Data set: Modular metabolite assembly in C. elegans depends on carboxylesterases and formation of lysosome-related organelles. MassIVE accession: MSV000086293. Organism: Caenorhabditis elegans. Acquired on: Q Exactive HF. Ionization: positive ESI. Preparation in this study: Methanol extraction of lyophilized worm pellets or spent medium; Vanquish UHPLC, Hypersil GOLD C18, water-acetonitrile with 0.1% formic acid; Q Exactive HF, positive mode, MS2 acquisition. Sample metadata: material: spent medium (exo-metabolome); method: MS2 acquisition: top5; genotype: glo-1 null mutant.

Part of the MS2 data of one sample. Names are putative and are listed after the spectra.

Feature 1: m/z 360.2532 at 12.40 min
62.0608 [100] C2H8NO+
67.0548 [5] C5H7+
79.0550 [9] C6H7+
81.0706 [9] C6H9+
84.0813 [7] C5H10N+
93.0704 [8] C7H9+
95.0859 [7] C7H11+
109.0651 [20] C7H9O+
115.0870 [11]
116.0947 [11]
119.0859 [8] C9H11+
121.1016 [5] C9H13+
128.0718 [5] C6H10NO2+
131.0857 [11] C10H11+
133.1011 [6] C10H13+
143.0858 [8] C11H11+
145.1018 [9] C11H13+
147.0589 [7]
148.0667 [10]
149.0969 [11] C10H13O+
157.1016 [7] C12H13+
171.1178 [5] C13H15+
180.0387 [76]
181.1007 [5]
183.1168 [7] C14H15+
185.1334 [6] C14H17+
187.1483 [7] C14H19+
209.1320 [7]
213.1275 [5] C15H17O+
227.1439 [5] C16H19O+
239.1799 [12] C18H23+
263.1801 [7] C20H23+ (C2H11NO3 lost)
281.1896 [8]
299.2031 [5]
342.2442 [13] C22H32NO2+ (H2O lost)
360.2528 [32] C22H34NO3+ precursor
Feature 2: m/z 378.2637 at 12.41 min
55.0184 [5] C3H3O+
62.0608 [100] C2H8NO+
81.0705 [15] C6H9+
86.0971 [10] C5H12N+
91.0546 [11] C7H7+
93.0704 [12] C7H9+
95.0863 [7] C7H11+
105.0703 [15] C8H9+
107.0859 [8] C8H11+
117.0704 [15] C9H9+
119.0862 [7] C9H11+
131.0857 [22] C10H11+
133.1011 [11] C10H13+
143.0858 [10] C11H11+
145.1012 [14] C11H13+
147.1169 [8] C11H15+
157.1009 [16] C12H13+
159.1168 [15] C12H15+
171.1182 [11] C13H15+
182.1949 [7]
183.1175 [9] C14H15+
184.0740 [24] C9H12O4+•
197.0811 [56] C10H13O4+
199.1474 [7]
244.1853 [7]
250.2531 [19] C17H32N+
318.0569 [8]
342.2447 [9] C22H32NO2+ (2 H2O lost)
360.2524 [18]
378.2636 [64] C22H36NO4+ precursor
Feature 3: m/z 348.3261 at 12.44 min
58.0659 [3]
119.0859 [100] C9H11+
228.2325 [16] C14H30NO+
348.3260 [25] C23H42NO+ precursor
Feature 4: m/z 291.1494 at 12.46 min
130.0653 [2] C9H8N+
146.0603 [2]
174.0914 [11] C11H12NO+
232.0997 [7] C16H12N2+•
243.0918 [3] C17H11N2+ (C2H8O lost)
244.0992 [9]
245.1075 [56] C17H13N2+ (C2H6O lost)
246.1104 [25]
258.1164 [2]
273.1385 [32]
291.1490 [100] C19H19N2O+ precursor
Feature 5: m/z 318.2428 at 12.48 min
62.0608 [100] C2H8NO+
67.0550 [10] C5H7+
69.0710 [3]
79.0549 [8] C6H7+
81.0706 [13] C6H9+
88.0400 [3]
91.0548 [8] C7H7+
93.0705 [14] C7H9+
95.0861 [12] C7H11+
105.0703 [12] C8H9+
107.0860 [11] C8H11+
109.1015 [4] C8H13+
117.0703 [6] C9H9+
119.0859 [11] C9H11+
121.1014 [9] C9H13+
130.0870 [3]
131.0858 [11] C10H11+
133.1013 [12] C10H13+
135.1172 [9] C10H15+
145.1014 [12] C11H13+
147.1170 [10] C11H15+
157.1019 [4]
159.1168 [12] C12H15+
161.1325 [7] C12H17+
169.1017 [4] C13H13+
171.1177 [4] C13H15+
173.1327 [14] C13H17+
175.1494 [4] C13H19+
183.1177 [4]
213.1644 [5] C16H21+
215.1798 [39] C16H23+
229.1953 [8] C17H25+ (C3H7NO2 lost)
239.1796 [10] C18H23+ (C2H9NO2 lost)
257.1898 [20]
300.2340 [3]
318.2433 [24] C20H32NO2+ precursor
Feature 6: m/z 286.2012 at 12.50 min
56.0503 [7] C3H6N+
62.0607 [3]
69.0706 [5] C5H9+
74.0607 [25] C3H8NO+
81.0704 [5] C6H9+
83.0861 [11] C6H11+
93.0703 [5] C7H9+
102.0554 [33] C4H8NO2+
107.0858 [4]
120.0658 [100] C4H10NO3+
149.1327 [16] C11H17+
268.1908 [3]
286.2016 [4] C15H28NO4+ precursor
Feature 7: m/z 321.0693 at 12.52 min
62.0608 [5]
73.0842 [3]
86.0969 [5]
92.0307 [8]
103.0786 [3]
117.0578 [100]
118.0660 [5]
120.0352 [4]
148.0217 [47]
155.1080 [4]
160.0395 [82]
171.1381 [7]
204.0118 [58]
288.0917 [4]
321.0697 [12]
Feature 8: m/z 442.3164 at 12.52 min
60.0816 [39] C3H10N+
67.0550 [9] C5H7+
69.0706 [6] C5H9+
79.0551 [4] C6H7+
81.0705 [8] C6H9+
83.0862 [6] C6H11+
85.0290 [100] C4H5O2+
86.0967 [4]
93.0704 [8] C7H9+
95.0861 [10] C7H11+
99.0809 [4]
107.0860 [7] C8H11+
109.1017 [5] C8H13+
111.0807 [5] C7H11O+
121.1013 [32] C9H13+
125.0967 [4] C8H13O+
133.1011 [7] C10H13+
135.1172 [21] C10H15+
144.1024 [7] C7H14NO2+
145.1014 [4] C11H13+
147.1174 [9] C11H15+
149.0974 [4]
149.1328 [8] C11H17+
151.1131 [4] C10H15O+
161.1330 [6] C12H17+
163.1119 [4]
165.1274 [6] C11H17O+
227.1790 [13]
235.2058 [3]
245.1899 [14]
263.2002 [36]
347.2217 [9]
365.2323 [5]
398.7951 [3]
404.3995 [3]
442.3169 [67] C24H44NO6+ precursor
Feature 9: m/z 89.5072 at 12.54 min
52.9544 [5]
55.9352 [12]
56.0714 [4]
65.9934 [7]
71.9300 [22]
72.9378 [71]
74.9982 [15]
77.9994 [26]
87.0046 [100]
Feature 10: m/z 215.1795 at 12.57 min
56.9660 [2]
67.0550 [4] C5H7+
81.0705 [5] C6H9+
84.9604 [6]
91.0547 [6] C7H7+
93.0704 [5] C7H9+
95.0856 [3] C7H11+
98.9847 [3]
105.0699 [4] C8H9+
117.0701 [6] C9H9+ (C7H14 lost)
119.0857 [6] C9H11+ (C7H12 lost)
121.1014 [5] C9H13+ (C7H10 lost)
131.0858 [28] C10H11+ (C6H12 lost)
133.1012 [9] C10H13+ (C6H10 lost)
135.1165 [4] C10H15+ (C6H8 lost)
145.1014 [30] C11H13+ (C5H10 lost)
147.1172 [3] C11H15+ (C5H8 lost)
157.1008 [3]
158.9284 [5]
159.1171 [26] C12H15+ (C4H8 lost)
173.1325 [16] C13H17+ (C3H6 lost)
187.1480 [6] C14H19+ (C2H4 lost)
215.1798 [100] C16H23+ precursor
Feature 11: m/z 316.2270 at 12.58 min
62.0608 [34] C2H8NO+
64.0362 [4]
81.0703 [9] C6H9+
86.0605 [6] C4H8NO+
91.0547 [9] C7H7+
93.0702 [8] C7H9+
98.0605 [28] C5H8NO+
105.0703 [10] C8H9+
107.0860 [6] C8H11+
117.0703 [7] C9H9+
119.0858 [6] C9H11+
121.1017 [6] C9H13+
124.0760 [26] C7H10NO+
131.0856 [15] C10H11+
133.1011 [8] C10H13+
145.1015 [9] C11H13+
149.8463 [5]
159.1178 [6] C12H15+
171.1173 [16] C13H15+
173.1325 [11] C13H17+
213.1638 [39] C16H21+
237.1633 [7]
255.1743 [14]
307.3364 [5]
316.2267 [100] C20H30NO2+ precursor
Feature 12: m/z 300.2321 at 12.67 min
55.0550 [6] C4H7+
62.0608 [39] C2H8NO+
67.0550 [25] C5H7+
69.0706 [8] C5H9+
72.0451 [10] C3H6NO+
79.0549 [18] C6H7+
81.0705 [16] C6H9+
86.0606 [9] C4H8NO+
91.0548 [19] C7H7+
93.0704 [23] C7H9+
95.0860 [16] C7H11+
98.0605 [44] C5H8NO+
105.0703 [14] C8H9+
107.0859 [12] C8H11+
109.1014 [7] C8H13+
112.0760 [3] C6H10NO+
117.0700 [9] C9H9+
119.0858 [11] C9H11+
121.1016 [6] C9H13+
122.0600 [4] C7H8NO+
124.0759 [52] C7H10NO+
125.0837 [4]
131.0857 [12] C10H11+
133.1014 [11] C10H13+
136.0762 [4] C8H10NO+
137.0838 [4]
138.0915 [7] C8H12NO+
145.1015 [10] C11H13+
147.1170 [4] C11H15+
150.0913 [5] C9H12NO+
151.0997 [3]
159.1170 [6] C12H15+
173.1324 [4] C13H17+
282.2428 [20]
283.2271 [4]
300.2322 [100] C20H30NO+ precursor
Feature 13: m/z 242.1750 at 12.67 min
55.0550 [8] C4H7+
57.0707 [6] C4H9+
67.0550 [6] C5H7+
69.0706 [23] C5H9+
71.0499 [4]
76.0399 [100] C2H6NO2+
79.0548 [3]
81.0704 [13] C6H9+
83.0861 [45] C6H11+
93.0704 [19] C7H9+
95.0860 [6] C7H11+
97.0653 [8] C6H9O+
97.1017 [9] C7H13+
107.0860 [18] C8H11+
109.1016 [6] C8H13+
111.0808 [12] C7H11O+
121.1014 [12] C9H13+
149.1327 [64] C11H17+ (C2H7NO3 lost)
167.1432 [21] C11H19O+ (C2H5NO2 lost)
196.1695 [3]
242.1746 [13] C13H24NO3+ precursor
Feature 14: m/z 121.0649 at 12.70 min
53.0394 [7] C4H5+ (C4H4O lost)
91.0548 [28] C7H7+ (CH2O lost)
93.0704 [100] C7H9+ (CO lost)
95.0497 [4] C6H7O+ (C2H2 lost)
121.0651 [15] C8H9O+ precursor
Feature 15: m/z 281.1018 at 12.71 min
69.0342 [3]
85.0290 [5] C4H5O2+
97.0289 [18] C5H5O2+
99.0446 [3]
119.0495 [100] C8H7O+
127.0392 [5] C6H7O3+
137.0599 [5] C8H9O2+
Feature 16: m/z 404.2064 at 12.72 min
69.0342 [9] C4H5O+
86.0970 [7]
88.0844 [6]
105.0704 [100] C8H9+
121.0651 [48] C8H9O+
129.0558 [8] C6H9O3+
201.1034 [8]
250.2801 [6]
372.2686 [9]
Feature 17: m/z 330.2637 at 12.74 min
60.0816 [13] C3H10N+
85.0290 [100] C4H5O2+
95.0860 [6] C7H11+
271.1909 [8] C15H27O4+ (C3H9N lost)
330.2641 [21] C18H36NO4+ precursor
Feature 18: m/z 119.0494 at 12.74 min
65.0393 [15] C5H5+ (C3H2O lost)
67.0549 [6]
91.0547 [78] C7H7+ (CO lost)
95.0497 [3]
109.0652 [17]
119.0496 [100] C8H7O+ precursor

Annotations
1 (360.2532): Composition C22H34NO3+; not identified further. Estimated probability 1.00.
2 (378.2637): Composition C22H36NO4+; not identified further.
3 (348.3261): Composition C23H42NO+; not identified further. Class: Benzene and substituted derivatives. Estimated probability 1.00.
4 (291.1494): C19H19N2O+; most likely C19H18N2O as [M+H]+. No structure assigned. Class: Indoles and derivatives. Estimated probability 0.93.
Structure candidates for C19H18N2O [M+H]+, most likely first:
  0.09 OCCCc1c(-c2c[nH]c3ccccc23)[nH]c2ccccc12 (in silico)
  0.03 (7-ethyl-1H-indol-3-yl)-(1H-indol-3-yl)methanol, CCc1cccc2c(C(O)c3c[nH]c4ccccc34)c[nH]c12
  0.88 something else
5 (318.2428): Lipid: NAE 18:5 (C20H31NO2, [M+H]+).
6 (286.2012): Composition C15H28NO4+; not identified further. Class: Carboxylic acids and derivatives.
7 (321.0693): No annotation.
8 (442.3164): Fragments are those of a acylcarnitine. Mass fits CAR 17:2;O2, C24H43NO6, as [M+H]+.
9 (89.5072): Unassigned.
10 (215.1795): Composition C16H23+; not identified further. Estimated probability 1.00.
11 (316.2270): Composition C20H30NO2+; not identified further. Estimated probability 0.99.
12 (300.2321): Composition C20H30NO+; not identified further.
13 (242.1750): Composition C13H24NO3+; not identified further. Class: Carboxylic acids and derivatives.
14 (121.0649): Composition C8H9O+; not identified further. Class: Benzene and substituted derivatives.
15 (281.1018): Composition C14H17O6+; not identified further.
16 (404.2064): C22H30NO6+; most likely C22H26O6 as [M+NH4]+. No structure assigned.
Structure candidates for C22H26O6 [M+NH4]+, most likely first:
  0.28 Cc1ccc(C2OC3COC(c4ccc(C)cc4)OC3C(C(O)CO)O2)cc1
  0.09 Cc1ccc(C2OCC(C(O)C(O)C3COC(c4ccc(C)cc4)O3)O2)cc1
  0.04 Cc1ccccc1C1OC2COC(c3ccccc3C)OC2C(C(O)CO)O1
  0.03 Cc1ccc(C2OCC(C3OC(c4ccc(C)cc4)OC3C(O)CO)O2)cc1
  0.56 something else
17 (330.2637): acylcarnitine; CAR 11:0; C18H35NO4; [M+H]+.
18 (119.0494): Composition C8H7O+; not identified further. Estimated probability 1.00.
